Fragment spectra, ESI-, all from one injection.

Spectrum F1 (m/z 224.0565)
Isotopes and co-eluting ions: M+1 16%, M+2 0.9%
59.0135 [39] [C2H3O2-]
64.0292 [6]
80.0503 [19] [C5H6N-]
103.0424 [16]
106.8642 [5]
108.0451 [45] [C6H6NO-]
108.0816 [26] [C7H10N-]
118.0660 [46] [C8H8N-]
121.0530 [22] [C7H7NO-•]
132.8660 [6]
136.0765 [44] [C8H10NO- (loss of C2O4)]
144.8788 [7]
152.0713 [38] [C8H10NO2- (loss of C2O3)]
180.0662 [100] [C9H10NO3- (loss of CO2)]
Assignment: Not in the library, but it fragments like 3-[5-acetyl-4-(carboxymethyl)-1H-pyrrol-3-yl]propanoic acid (CC(=O)c1[nH]cc(CCC(=O)O)c1CC(=O)O) offset by -14.0157 = -CH2. Likely C10H11NO5, observed as [M-H]-. Most simply one CH2 fewer (demethylated form or lower homolog), position undetermined. The link is tentative. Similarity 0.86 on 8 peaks. Eluted at 7.6 min. CE 35.

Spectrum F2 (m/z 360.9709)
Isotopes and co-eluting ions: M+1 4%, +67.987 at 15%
65.0811 [10]
74.0519 [11]
78.9588 [94] [O3P-]
96.9693 [100] [H2O4P-]
107.0753 [10]
149.9670 [11]
149.9754 [21]
149.9833 [25]
149.9912 [18]
149.9994 [18]
150.0072 [14]
198.9178 [47] [H2NaO7P2-]
263.3291 [11]
360.9703 [40] [C6H12NaO12P2- precursor]
Assignment: Likely formula C6H14O12P2 ([M+Na-2H]-, ion C6H12NaO12P2-). Another ion of the same compound would help confirm this. Estimated probability 0.92. Eluted at 13.9 min. CE 35.

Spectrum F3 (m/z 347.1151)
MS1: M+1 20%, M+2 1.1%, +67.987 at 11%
54.0589 [2]
61.9881 [2]
134.9647 [2]
171.0561 [100] [C10H7N2O-]
209.0529 [2]
212.1342 [2]
214.0618 [3]
238.0916 [2]
286.0987 [7] [C18H12N3O- (loss of CH3NO2)]
304.1089 [12] [C18H14N3O2- (loss of HNCO)]
315.0602 [2]
330.0870 [5] [C19H12N3O3- (loss of NH3)]
347.1153 [10] [C19H15N4O3- precursor]
Assignment: Likely formula C19H16N4O3 ([M-H]-, ion C19H15N4O3-). Estimated probability 0.80. Eluted at 9.2 min. CE 35.

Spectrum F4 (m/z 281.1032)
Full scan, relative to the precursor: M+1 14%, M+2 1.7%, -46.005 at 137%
73.0292 [100] [C3H5O2-]
191.1075 [42] [C12H15O2- (loss of C2H2O4)]
Assignment: Ion formula C14H17O6-; adduct and structure open. Estimated probability 0.91. Eluted at 8.8 min. CE 35.

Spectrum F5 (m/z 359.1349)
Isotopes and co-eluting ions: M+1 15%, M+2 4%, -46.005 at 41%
55.9650 [3]
56.9561 [2]
63.9540 [3]
101.0246 [3]
105.0707 [15] [C8H9-]
109.1376 [3]
149.0605 [100] [C9H9O2-]
153.9893 [3]
219.1186 [3]
219.9103 [3]
266.7188 [3]
Assignment: Ion formula C16H23O9-; adduct and structure open. Estimated probability 0.95. Eluted at 8.4 min. CE 35.

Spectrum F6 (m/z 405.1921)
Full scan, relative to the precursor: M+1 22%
109.0655 [5] [C7H9O-]
136.0524 [6]
137.0605 [32] [C8H9O2-]
149.9652 [8]
149.9735 [10]
149.9815 [13]
149.9900 [12]
149.9984 [11]
150.0065 [7]
150.0150 [6]
301.1806 [24] [C19H25O3-]
311.1631 [6]
329.1754 [100] [C20H25O4- (loss of C2H4O3)]
392.0165 [6]
Assignment: Ion formula C22H29O7-; adduct and structure open. Estimated probability 1.00. Eluted at 8.8 min. CE 35.
Chance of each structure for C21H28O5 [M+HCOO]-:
  Cortisone, CC12CCC(=O)C=C1CCC1C2C(=O)CC2(C)C1CCC2(O)C(=O)CO: 0.39
  CC12C(=O)CC(=O)C=C1CCC1C2CCC2(C)C1CCC2(O)C(=O)CO: 0.19
  CC12C(=O)C=CCC1CCC1C2C(=O)CC2(C)C1CCC2(O)C(=O)CO: 0.07
  other: 0.35

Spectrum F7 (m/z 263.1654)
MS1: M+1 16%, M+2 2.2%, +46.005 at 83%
50.9535 [2]
52.9068 [2]
84.0530 [2]
104.9286 [11]
145.0838 [2]
148.9183 [5]
160.0890 [13] [C11H12O-•]
162.1048 [8] [C11H14O-•]
205.1598 [9] [C14H21O- (loss of C2H2O2)]
219.1754 [10] [C15H23O- (loss of CO2)]
235.1702 [6] [C15H23O2- (loss of CO)]
245.1546 [3] [C16H21O2- (loss of H2O)]
263.1650 [100] [C16H23O3- precursor]
Assignment: Likely formula C16H24O3 ([M-H]-, ion C16H23O3-). Estimated probability 0.94. Eluted at 9.7 min. CE 35.
Chance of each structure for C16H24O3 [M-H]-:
  2-(3,5-ditert-butyl-4-hydroxyphenyl)acetic acid, CC(C)(C)c1cc(CC(=O)O)cc(C(C)(C)C)c1O: 0.19
  (3,5-ditert-butylphenyl)methyl hydrogen carbonate, CC(C)(C)c1cc(COC(=O)O)cc(C(C)(C)C)c1: 0.03
  other: 0.78

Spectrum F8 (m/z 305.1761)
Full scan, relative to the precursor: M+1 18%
79.9571 [9]
118.9659 [5]
121.0292 [62] [C7H5O2-]
134.0370 [38] [C8H6O2-•]
146.9613 [7]
147.0084 [15]
153.1282 [33] [C10H17O-]
155.1438 [100] [C10H19O-]
174.9559 [10]
181.1352 [6]
261.1863 [18]
300.3009 [6]
305.1757 [41] [C18H25O4- precursor]
Assignment: [M-H]- of C18H26O4. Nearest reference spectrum Decyl hydrogen phthalate, CCCCCCCCCCOC(=O)c1ccccc1C(=O)O; the fit is partial, so an isomer is as likely. Chain, branch and double-bond positions are not determined. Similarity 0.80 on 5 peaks. Eluted at 10.6 min. CE 35.

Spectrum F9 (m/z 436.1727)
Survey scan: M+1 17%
59.9599 [16]
96.0088 [21] [C4H2NO2-]
109.0168 [35] [C5H3NO2-•]
110.0244 [100] [C5H4NO2-]
115.0876 [31] [C5H11N2O-]
119.0500 [22] [C8H7O-]
157.0980 [77] [C7H13N2O2-]
163.0399 [17] [C9H7O3-]
164.9267 [16]
180.0660 [15] [C9H10NO3-]
260.0564 [60] [C13H10NO5-]
317.0315 [15]
355.2222 [17]
418.1616 [23] [C20H24N3O7- (loss of H2O)]
Assignment: Likely formula C20H27N3O8 ([M-H]-, ion C20H26N3O8-). Estimated probability 0.97. Eluted at 7.5 min. CE 35.
Chance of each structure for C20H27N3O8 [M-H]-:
  CC(=O)NC(C(=O)NC(CC(=O)O)C(=O)NC(Cc1ccc(O)cc1)C(=O)O)C(C)C (in silico): 0.22
  other: 0.78

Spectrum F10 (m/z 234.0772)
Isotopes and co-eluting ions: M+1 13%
58.9118 [8]
60.0285 [6]
86.0244 [97] [C3H4NO2-]
87.9109 [6]
91.0551 [20] [C7H7-]
101.9408 [19]
158.2046 [6]
190.0871 [100] [C11H12NO2- (loss of CO2)]
Assignment: Likely formula C12H13NO4 ([M-H]-, ion C12H12NO4-). Estimated probability 0.96. Eluted at 8.3 min. CE 35.
Chance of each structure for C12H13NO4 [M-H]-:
  2-(2-oxopropanoylamino)-3-phenylpropanoic acid, CC(=O)C(=O)NC(Cc1ccccc1)C(=O)O: 0.29
  2-[[(2S)-oxirane-2-carbonyl]amino]-3-phenylpropanoic acid, O=C(O)C(Cc1ccccc1)NC(=O)C1CO1: 0.05
  2-(2-carboxyethylideneamino)-3-phenylpropanoic acid, O=C(O)CC=NC(Cc1ccccc1)C(=O)O: 0.04
  other: 0.62

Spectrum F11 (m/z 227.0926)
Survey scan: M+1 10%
51.9959 [16] [C3O-•]
78.9588 [50]
100.1400 [15]
102.9884 [20]
113.1328 [14]
139.1125 [100] [C9H15O- (loss of C2O4)]
158.9787 [16]
Assignment: Likely formula C11H16O5 ([M-H]-, ion C11H15O5-). Estimated probability 0.94. Eluted at 8.1 min. CE 35.

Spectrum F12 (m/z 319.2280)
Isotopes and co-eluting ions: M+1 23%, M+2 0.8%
59.0136 [89] [C2H3O2-]
69.0343 [16] [C4H5O-]
113.0969 [15]
135.1177 [15] [C10H15-]
139.1128 [16] [C9H15O-]
155.0713 [20]
163.1126 [16] [C11H15O-]
163.1491 [19] [C12H19-]
167.1075 [37]
175.1490 [13]
179.1075 [78] [C11H15O2-]
257.2274 [61] [C19H29- (loss of CH2O3)]
301.2170 [58] [C20H29O2- (loss of H2O)]
319.2277 [100] [C20H31O3- precursor]
Assignment: Level 3: C20H32O3 | [M-H]- | FA 20:4;O or isomer. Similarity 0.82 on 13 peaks. Eluted at 10.6 min. CE 35.

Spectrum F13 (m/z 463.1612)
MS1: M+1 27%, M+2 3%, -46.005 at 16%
78.9587 [3]
91.0550 [10] [C7H7-]
135.0448 [100] [C8H7O2-]
151.0397 [3]
Assignment: Ion formula C23H27O10-; adduct and structure open. Estimated probability 0.96. Eluted at 9.3 min. CE 35.

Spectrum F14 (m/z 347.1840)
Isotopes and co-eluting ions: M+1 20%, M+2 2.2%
55.9907 [18]
59.0135 [38] [C2H3O2-]
70.9318 [24]
100.1303 [20]
135.1175 [30] [C10H15-]
163.8186 [17]
179.1079 [33] [C11H15O2-]
201.0993 [20]
241.2069 [20]
274.8675 [21]
279.1965 [100] [C17H27O3- (loss of CHNaO2)]
301.1784 [26] [C17H26NaO3- (loss of CH2O2)]
347.1844 [29] [C18H28NaO5- precursor]
Assignment: Ion formula C18H28NaO5-; adduct and structure open. Another ion of the same compound would help confirm this. Estimated probability 0.98. Eluted at 10.1 min. CE 35.

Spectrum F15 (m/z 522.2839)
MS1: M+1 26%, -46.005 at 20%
78.9587 [26] [O3P-]
96.9694 [3]
152.9955 [100] [C3H6O5P-]
171.0060 [4] [C3H8O6P-]
435.2515 [16] [C21H40O7P- (loss of C3H5NO2)]
522.2835 [3] [C24H45NO9P- precursor]
Assignment: Ion formula C24H45NO9P-; adduct and structure open. Class: Glycerophospholipids. Estimated probability 1.00. Eluted at 11.7 min. CE 35.

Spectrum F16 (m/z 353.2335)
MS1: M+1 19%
57.0343 [8] [C3H5O-]
59.0135 [17] [C2H3O2-]
83.0500 [11] [C5H7O-]
96.9598 [11]
111.0811 [8] [C7H11O-]
193.1231 [12] [C12H17O2-]
235.1337 [12] [C14H19O3-]
247.0825 [9]
273.2220 [10] [C19H29O- (loss of CH4O4)]
309.2067 [19] [C18H29O4- (loss of C2H4O)]
311.0806 [15]
317.2117 [26] [C20H29O3- (loss of 2 H2O)]
335.2220 [14] [C20H31O4- (loss of H2O)]
353.2332 [100] [C20H33O5- precursor]
Assignment: Ion formula C20H33O5-; adduct and structure open. Estimated probability 1.00. Eluted at 9.4 min. CE 35.

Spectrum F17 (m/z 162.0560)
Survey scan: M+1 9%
57.0583 [17]
66.0346 [17] [C4H4N- (loss of C5H4O2)]
73.0295 [16] [C3H5O2- (loss of C6H3N)]
78.8986 [16]
106.0659 [72] [C7H8N- (loss of C2O2)]
131.8251 [17]
134.0609 [51] [C8H8NO- (loss of CO)]
162.0554 [100] [C9H8NO2- precursor]
Assignment: Likely formula C9H9NO2 ([M-H]-, ion C9H8NO2-). Estimated probability 0.74. Eluted at 8.6 min. CE 35.

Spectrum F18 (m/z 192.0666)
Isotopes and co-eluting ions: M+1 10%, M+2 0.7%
61.9881 [31]
81.9501 [5]
82.8776 [6]
86.9496 [9]
91.0550 [100] [C7H7-]
100.8811 [6]
102.9332 [43]
109.1382 [6]
130.9392 [14]
143.0816 [5]
147.0449 [22] [C9H7O2- (loss of CH3NO)]
148.0763 [11] [C9H10NO- (loss of CO2)]
162.1882 [5]
192.0663 [43] [C10H10NO3- precursor]
Assignment: Ion formula C10H10NO3-; adduct and structure open. Estimated probability 0.98. Eluted at 7.5 min. CE 35.

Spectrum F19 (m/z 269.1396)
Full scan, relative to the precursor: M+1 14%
72.9928 [100] [C2HO3-]
195.1387 [9] [C12H19O2- (loss of C2H2O3)]
Assignment: Likely formula C14H22O5 ([M-H]-, ion C14H21O5-). Estimated probability 0.99. Eluted at 9.4 min. CE 35.
Chance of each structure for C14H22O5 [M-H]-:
  O=C(O)C(O)C(C(=O)O)C12CCCCC1CCCC2: 0.25
  other: 0.75

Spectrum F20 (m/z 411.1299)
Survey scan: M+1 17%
57.0742 [8]
59.0136 [20] [C2H3O2-]
71.0135 [29] [C3H3O2-]
72.9929 [15] [C2HO3-]
73.0292 [40] [C3H5O2-]
85.0292 [60] [C4H5O2-]
95.0135 [19] [C5H3O2-]
113.0241 [100] [C5H5O3-]
170.8672 [8]
175.0249 [17] [C6H7O6-]
191.1075 [24] [C12H15O2-]
201.9369 [8]
222.0207 [8]
231.9073 [9]
Assignment: Likely formula C19H24O10 ([M-H]-, ion C19H23O10-). Estimated probability 0.94. Eluted at 8.4 min. CE 35.
Chance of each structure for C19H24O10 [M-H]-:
  CC(Cc1ccc(C(C)C(=O)OC2OC(C(=O)O)C(O)C(O)C2O)cc1)C(=O)O: 0.19
  other: 0.81

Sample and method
Sample origin: Homo sapiens
Instrument: Thermo Fusion Tribrid Orbitrap
Preparation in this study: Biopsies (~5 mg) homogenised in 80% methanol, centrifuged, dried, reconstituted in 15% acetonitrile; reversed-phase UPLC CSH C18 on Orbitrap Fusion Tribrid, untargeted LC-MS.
Sample: material: colon biopsy; clinical group: ulcerative colitis; treatment: after FMT-AID; sample source: Biopsy; factor: Post-FMT
Project: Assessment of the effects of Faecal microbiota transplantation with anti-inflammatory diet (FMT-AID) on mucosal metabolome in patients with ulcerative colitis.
